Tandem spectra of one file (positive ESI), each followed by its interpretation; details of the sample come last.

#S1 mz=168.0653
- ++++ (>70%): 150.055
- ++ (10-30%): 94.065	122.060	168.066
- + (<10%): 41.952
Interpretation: C8H10NO3+; most likely C8H9NO3 as [M+H]+. No structure assigned. Class: Pyridines and derivatives. Retention time: 174 s. Collision energy 50.
Ranked candidates for C8H9NO3 [M+H]+: 15% Pyridoxal, Cc1ncc(CO)c(C=O)c1O; 85% other
Peak assignments: 94.065 = C6H8N+; 122.060 = C7H8NO+; 150.055 = C8H8NO2+; 168.066 = C8H10NO3+ precursor

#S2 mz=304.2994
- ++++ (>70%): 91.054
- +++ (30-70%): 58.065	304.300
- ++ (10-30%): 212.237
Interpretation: Ion formula C21H38N+; adduct and structure open. Retention time: 175 s. Collision energy 50.
Peak assignments: 58.065 = C3H8N+; 91.054 = C7H7+; 212.237 = C14H30N+; 304.300 = C21H38N+ precursor

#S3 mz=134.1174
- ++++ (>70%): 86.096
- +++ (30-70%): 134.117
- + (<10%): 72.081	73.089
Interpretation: Ion formula C6H16NO2+; adduct and structure open. Retention time: 175 s. Collision energy 50.
Peak assignments: 72.081 = C4H10N+; 86.096 = C5H12N+; 134.117 = C6H16NO2+ precursor

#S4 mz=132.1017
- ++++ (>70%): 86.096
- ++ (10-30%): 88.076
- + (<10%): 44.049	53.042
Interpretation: C6H14NO2+; most likely C6H13NO2 as [M+H]+. No structure assigned. Class: Carboxylic acids and derivatives. Retention time: 175 s. Collision energy 50.
Ranked candidates for C6H13NO2 [M+H]+: 14% Leucine, CC(C)CC(N)C(=O)O; 3% Norleucine, CCCCC(N)C(=O)O; 83% other
Peak assignments: 44.049 = C2H6N+; 86.096 = C5H12N+; 88.076 = C4H10NO+

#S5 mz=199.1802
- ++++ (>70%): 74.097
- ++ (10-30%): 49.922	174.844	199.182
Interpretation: Ion formula C11H23N2O+; adduct and structure open. Retention time: 175 s. Collision energy 50.
Peak assignments: 74.097 = C4H12N+; 199.182 = C11H23N2O+ precursor

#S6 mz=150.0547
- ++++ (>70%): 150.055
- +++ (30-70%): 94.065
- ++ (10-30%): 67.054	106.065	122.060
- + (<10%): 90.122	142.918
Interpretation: Ion formula C8H8NO2+; adduct and structure open. Retention time: 176 s. Collision energy 50.
Peak assignments: 67.054 = C5H7+; 94.065 = C6H8N+; 106.065 = C7H8N+; 122.060 = C7H8NO+; 150.055 = C8H8NO2+ precursor

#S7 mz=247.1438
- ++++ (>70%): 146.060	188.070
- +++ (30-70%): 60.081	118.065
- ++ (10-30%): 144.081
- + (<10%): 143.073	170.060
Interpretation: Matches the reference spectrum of Hypaphorine. Formula C14H18N2O2, ion [M+H]+, structure C[N+](C)(C)C(Cc1c[nH]c2ccccc12)C(=O)[O-]. Class: Organic acids and derivatives / Carboxylic acids and derivatives. Retention time: 177 s. Collision energy 50.
Peak assignments: 60.081 = C3H10N+ protonated trimethylamine; 118.065 = C8H8N+; 144.081 = C10H10N+; 146.060 = C9H8NO+; 170.060 = C11H8NO+; 188.070 = C11H10NO2+

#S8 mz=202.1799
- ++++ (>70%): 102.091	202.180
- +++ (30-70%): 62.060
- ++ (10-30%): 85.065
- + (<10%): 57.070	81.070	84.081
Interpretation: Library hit: 4-Hydroxy-1-(2-hydroxyethyl)-2,2,6,6-tetramethylpiperidine; C11H23NO2; [M+H]+; CC1(C)CC(O)CC(C)(C)N1CCO. Regioisomers cannot be ruled out by MS2. Retention time: 177 s. Collision energy 50.
Peak assignments: 57.070 = C4H9+; 62.060 = C2H8NO+; 81.070 = C6H9+; 84.081 = C5H10N+ tetrahydropyridinium (piperidine type); 85.065 = C5H9O+; 102.091 = C5H12NO+; 202.180 = C11H24NO2+ precursor

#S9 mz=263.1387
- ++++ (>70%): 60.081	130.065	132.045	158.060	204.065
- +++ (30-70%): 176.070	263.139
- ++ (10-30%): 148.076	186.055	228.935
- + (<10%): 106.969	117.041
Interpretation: Ion formula C14H19N2O3+; adduct and structure open. Retention time: 177 s. Collision energy 50.
Peak assignments: 60.081 = C3H10N+; 130.065 = C9H8N+; 132.045 = C8H6NO+; 148.076 = C9H10NO+; 158.060 = C10H8NO+; 176.070 = C10H10NO2+; 186.055 = C11H8NO2+; 204.065 = C11H10NO3+; 263.139 = C14H19N2O3+ precursor

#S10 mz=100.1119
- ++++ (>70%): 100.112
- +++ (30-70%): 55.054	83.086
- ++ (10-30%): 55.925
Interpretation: Ion formula C6H14N+; adduct and structure open. Retention time: 177 s. Collision energy 50.
Peak assignments: 55.054 = C4H7+; 83.086 = C6H11+; 100.112 = C6H14N+ precursor

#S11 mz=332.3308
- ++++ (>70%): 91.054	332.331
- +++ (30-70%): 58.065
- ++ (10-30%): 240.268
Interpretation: Benzyl-dimethyl-tetradecylammonium, CCCCCCCCCCCCCC[N+](C)(C)Cc1ccccc1 or a close isomer (C23H42N, [M]+). Class: Benzene and substituted derivatives. Retention time: 178 s. Collision energy 50.
Ranked candidates for C23H42N [M]+: 97% Benzyl-dimethyl-tetradecylammonium, CCCCCCCCCCCCCC[N+](C)(C)Cc1ccccc1; 3% other
Peak assignments: 58.065 = C3H8N+; 91.054 = C7H7+; 240.268 = C16H34N+; 332.331 = C23H42N+ precursor

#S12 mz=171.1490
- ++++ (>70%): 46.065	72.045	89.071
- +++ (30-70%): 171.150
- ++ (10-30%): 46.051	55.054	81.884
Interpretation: 3-Cyclohexyl-1,1-dimethylurea, CN(C)C(=O)NC1CCCCC1; C9H18N2O, [M+H]+. No standard was run. Class: Organic carbonic acids and derivatives. Retention time: 178 s. Collision energy 50.
Ranked candidates for C9H18N2O [M+H]+: 90% 3-Cyclohexyl-1,1-dimethylurea, CN(C)C(=O)NC1CCCCC1; 10% other
Peak assignments: 46.065 = C2H8N+; 55.054 = C4H7+; 72.045 = C3H6NO+; 89.071 = C3H9N2O+; 171.150 = C9H19N2O+ precursor

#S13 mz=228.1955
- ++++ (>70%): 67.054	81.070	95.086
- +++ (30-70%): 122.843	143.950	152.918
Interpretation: Ion formula C13H26NO2+; adduct and structure open. Retention time: 178 s. Collision energy 50.
Peak assignments: 67.054 = C5H7+; 81.070 = C6H9+; 95.086 = C7H11+

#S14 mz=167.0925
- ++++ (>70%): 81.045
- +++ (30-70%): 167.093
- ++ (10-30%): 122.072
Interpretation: C7H11N4O+; most likely C7H10N4O as [M+H]+. No structure assigned. Retention time: 178 s. Collision energy 50.
Ranked candidates for C7H10N4O [M+H]+: 38% 4-amino-5-formamidomethyl-2-methylpyrimidine, Cc1ncc(CNC=O)c(N)n1; 4% 3-methyl-7,8-dihydro-4H-imidazo[4,5-d][1,3]diazepin-8-ol, Cn1cnc2c1NC=NCC2O; 58% other
Peak assignments: 81.045 = C4H5N2+; 122.072 = C6H8N3+; 167.093 = C7H11N4O+ precursor

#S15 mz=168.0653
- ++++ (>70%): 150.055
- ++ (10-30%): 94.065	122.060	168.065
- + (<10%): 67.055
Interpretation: C8H10NO3+; most likely C8H9NO3 as [M+H]+. No structure assigned. Class: Pyridines and derivatives. Retention time: 179 s. Collision energy 50.
Ranked candidates for C8H9NO3 [M+H]+: 15% Pyridoxal, Cc1ncc(CO)c(C=O)c1O; 85% other
Peak assignments: 67.055 = C5H7+; 94.065 = C6H8N+; 122.060 = C7H8NO+; 150.055 = C8H8NO2+; 168.065 = C8H10NO3+ precursor

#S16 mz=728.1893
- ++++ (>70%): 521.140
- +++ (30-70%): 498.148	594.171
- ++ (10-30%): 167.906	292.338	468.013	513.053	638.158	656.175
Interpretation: Not annotated. Retention time: 179 s. Collision energy 50.

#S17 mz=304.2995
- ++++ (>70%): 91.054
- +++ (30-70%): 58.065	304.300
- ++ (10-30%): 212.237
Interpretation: Benzododecinium, CCCCCCCCCCCC[N+](C)(C)Cc1ccccc1 or a close isomer (C21H38N, [M]+). Class: Benzene and substituted derivatives. Retention time: 179 s. Collision energy 50.
Ranked candidates for C21H38N [M]+: 97% Benzododecinium, CCCCCCCCCCCC[N+](C)(C)Cc1ccccc1; 3% other
Peak assignments: 58.065 = C3H8N+; 91.054 = C7H7+; 212.237 = C14H30N+; 304.300 = C21H38N+ precursor

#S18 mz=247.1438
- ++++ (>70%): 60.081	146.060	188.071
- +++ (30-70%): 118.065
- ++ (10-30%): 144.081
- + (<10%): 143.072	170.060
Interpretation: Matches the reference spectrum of Hypaphorine. Formula C14H18N2O2, ion [M+H]+, structure c1(CC(C(=O)[O-])[N+](C)(C)C)c[nH]c2ccccc12. A positional isomer or stereoisomer could give the same spectrum. Class: Organic acids and derivatives / Carboxylic acids and derivatives. Retention time: 181 s. Collision energy 50.
Peak assignments: 60.081 = C3H10N+ protonated trimethylamine; 118.065 = C8H8N+; 144.081 = C10H10N+; 146.060 = C9H8NO+; 170.060 = C11H8NO+; 188.071 = C11H10NO2+

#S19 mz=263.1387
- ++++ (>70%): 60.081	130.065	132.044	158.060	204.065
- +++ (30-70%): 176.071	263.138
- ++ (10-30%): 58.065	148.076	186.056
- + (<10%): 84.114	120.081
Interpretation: Ion formula C14H19N2O3+; adduct and structure open. Retention time: 181 s. Collision energy 50.
Ranked candidates for C14H18N2O3 [M]+: 30% C[N+](C)(C)C(Cc1c[nH]c2ccc(O)cc12)C(=O)[O-]; 70% other
Peak assignments: 58.065 = C3H8N+; 60.081 = C3H10N+; 120.081 = C8H10N+; 130.065 = C9H8N+; 132.044 = C8H6NO+; 148.076 = C9H10NO+; 158.060 = C10H8NO+; 176.071 = C10H10NO2+; 186.056 = C11H8NO2+; 204.065 = C11H10NO3+; 263.138 = C14H19N2O3+ precursor

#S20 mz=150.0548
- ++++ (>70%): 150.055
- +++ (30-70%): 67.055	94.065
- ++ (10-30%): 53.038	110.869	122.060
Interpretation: Ion formula C8H8NO2+; adduct and structure open. Retention time: 182 s. Collision energy 50.
Peak assignments: 53.038 = C4H5+; 67.055 = C5H7+; 94.065 = C6H8N+; 122.060 = C7H8NO+; 150.055 = C8H8NO2+ precursor

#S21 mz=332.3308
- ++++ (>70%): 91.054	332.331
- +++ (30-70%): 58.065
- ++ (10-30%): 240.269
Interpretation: Benzyl-dimethyl-tetradecylammonium, CCCCCCCCCCCCCC[N+](C)(C)Cc1ccccc1 or a close isomer (C23H42N, [M]+). Retention time: 182 s. Collision energy 50.
Ranked candidates for C23H42N [M]+: 97% Benzyl-dimethyl-tetradecylammonium, CCCCCCCCCCCCCC[N+](C)(C)Cc1ccccc1; 3% other
Peak assignments: 58.065 = C3H8N+; 91.054 = C7H7+; 240.269 = C16H34N+; 332.331 = C23H42N+ precursor

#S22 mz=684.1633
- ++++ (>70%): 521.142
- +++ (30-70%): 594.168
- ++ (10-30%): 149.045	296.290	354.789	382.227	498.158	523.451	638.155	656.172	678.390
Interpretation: C24H27FN9O14+ fits the precursor and fragments; [M+H]+ of C24H26FN9O14. Structure not assigned. Retention time: 182 s. Collision energy 50.
Peak assignments: 638.155 = C23H26N8O14+•; 656.172 = C23H27FN9O13+

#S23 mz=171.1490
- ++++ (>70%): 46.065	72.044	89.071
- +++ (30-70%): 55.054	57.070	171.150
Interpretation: 3-Cyclohexyl-1,1-dimethylurea, CN(C)C(=O)NC1CCCCC1; C9H18N2O, [M+H]+. No standard was run. Class: Organic carbonic acids and derivatives. Retention time: 182 s. Collision energy 50.
Ranked candidates for C9H18N2O [M+H]+: 91% 3-Cyclohexyl-1,1-dimethylurea, CN(C)C(=O)NC1CCCCC1; 9% other
Peak assignments: 46.065 = C2H8N+; 55.054 = C4H7+; 57.070 = C4H9+; 72.044 = C3H6NO+; 89.071 = C3H9N2O+; 171.150 = C9H19N2O+ precursor

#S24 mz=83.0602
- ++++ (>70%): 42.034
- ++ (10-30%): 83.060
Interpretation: Ion formula C4H7N2+; adduct and structure open. Retention time: 182 s. Collision energy 50.
Peak assignments: 42.034 = C2H4N+; 83.060 = C4H7N2+ precursor

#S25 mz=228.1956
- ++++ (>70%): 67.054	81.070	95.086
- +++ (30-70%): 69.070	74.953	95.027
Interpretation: Ion formula C13H26NO2+; adduct and structure open. Retention time: 182 s. Collision energy 50.
Peak assignments: 67.054 = C5H7+; 69.070 = C5H9+; 81.070 = C6H9+; 95.086 = C7H11+

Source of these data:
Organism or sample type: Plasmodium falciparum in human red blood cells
Mass spectrometer: Thermo Orbitrap Exploris 240
Time: 12 h
Dose: 41 µM
Material: red blood cells
Strain: PfD7-GFP
Health: infected
This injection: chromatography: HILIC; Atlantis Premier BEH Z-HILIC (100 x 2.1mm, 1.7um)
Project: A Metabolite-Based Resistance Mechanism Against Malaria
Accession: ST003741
